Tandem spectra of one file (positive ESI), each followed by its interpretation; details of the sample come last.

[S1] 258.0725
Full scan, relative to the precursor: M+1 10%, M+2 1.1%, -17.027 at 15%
95.013; 2
134.024; 2
136.040; 5 <C7H6NO2+>
151.014; 2
162.019; 6
179.045; 4
206.009; 2
223.035; 100 <C9H7N2O5+ (loss of H2O + NH3)>
224.019; 4
241.046; 28 <C9H9N2O6+ (loss of NH3)>
Likely formula C9H8N2O6 ([M+NH4]+, ion C9H12N3O6+). RT = 85 s CE 30.

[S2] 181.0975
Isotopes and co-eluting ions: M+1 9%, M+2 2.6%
94.065; 4 <C6H8N+ (loss of C3H5NO2)>
108.081; 3
116.053; 5
117.057; 16 <C8H7N+•>
122.060; 100 <C7H8NO+ (loss of C2H5NO)>
136.076; 80 <C8H10NO+ (loss of CH3NO)>
138.092; 4 <C8H12NO+ (loss of HNCO)>
153.102; 18 <C8H13N2O+ (loss of CO)>
164.071; 52 <C9H10NO2+ (loss of NH3)>
181.098; 47 <C9H13N2O2+ (precursor)>
Composition C9H13N2O2+; not identified further. RT = 86 s CE 30.

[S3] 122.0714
79.054; 4
81.070; 1
94.065; 1
95.060; 100 <C5H7N2+ (loss of HCN)>
122.071; 73 <C6H8N3+ (precursor)>
Likely formula C6H7N3 ([M+H]+, ion C6H8N3+). RT = 92 s CE 30.

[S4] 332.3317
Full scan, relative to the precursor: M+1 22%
58.065; 10 <C3H8N+>
83.079; 1
83.085; 1
91.054; 25 <C7H7+>
119.086; 43 <C9H11+>
212.238; 7 <C14H30N+>
214.253; 1
216.082; 1
240.269; 16 <C16H34N+ (loss of C7H8)>
332.332; 100 <C23H42N+ (precursor)>
Tentative composition C23H42N+. RT = 85 s CE 30.

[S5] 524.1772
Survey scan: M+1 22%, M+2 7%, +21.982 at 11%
69.034; 7 <C4H5O+>
106.029; 100 <C6H4NO+>
109.029; 17 <C6H5O2+>
123.044; 5 <C7H7O2+>
124.039; 23 <C6H6NO2+>
127.039; 10 <C6H7O3+>
190.050; 6 <C10H8NO3+>
232.061; 7 <C12H10NO4+>
250.071; 7 <C12H12NO5+>
268.082; 26 <C12H14NO6+>
Composition C24H30NO12+; not identified further. Likely class: Organooxygen compounds. RT = 85 s CE 30.

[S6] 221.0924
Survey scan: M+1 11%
162.055; 7 <C9H8NO2+ (loss of C2H5NO)>
176.071; 100 <C10H10NO2+ (loss of CH3NO)>
204.066; 17 <C11H10NO3+ (loss of NH3)>
221.093; 4 <C11H13N2O3+ (precursor)>
Likely formula C11H12N2O3 ([M+H]+, ion C11H13N2O3+). RT = 84 s CE 30.
Structure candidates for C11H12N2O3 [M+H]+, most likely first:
  5-hydroxy-l-tryptophan, NC(Cc1c[nH]c2ccc(O)cc12)C(=O)O: 0.24
  2-(5-methoxy-2-oxo-1,3-dihydroindol-3-yl)acetamide, COc1ccc2c(c1)C(CC(N)=O)C(=O)N2: 0.05
  2-(6-hydroxy-5-methoxy-1H-indol-3-yl)acetamide, COc1cc2c(CC(N)=O)c[nH]c2cc1O: 0.05
  something else: 0.66

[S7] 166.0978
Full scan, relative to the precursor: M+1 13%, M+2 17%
102.037; 12
120.081; 9
124.087; 100 <C6H10N3+ (loss of C2H2O)>
125.071; 8 <C6H9N2O+ (loss of C2H3N)>
138.092; 2
148.076; 1
149.071; 1
166.099; 33 <C8H12N3O+ (precursor)>
Likely formula C8H11N3O ([M+H]+, ion C8H12N3O+). RT = 91 s CE 30.

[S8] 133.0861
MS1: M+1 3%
54.077; 9
89.060; 100 <C4H9O2+ (loss of C2H4O)>
99.046; 8
115.877; 8
Composition C6H13O3+; not identified further. Possibly formed in the source. RT = 87 s CE 30.

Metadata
Source: Arabidopsis thaliana
Mass spectrometer: Thermo Q Exactive HF hybrid Orbitrap
Material: plant tissue
Method: HILIC amide, positive mode
Dataset: Arabidopsis Nit1 knockout metabolomics
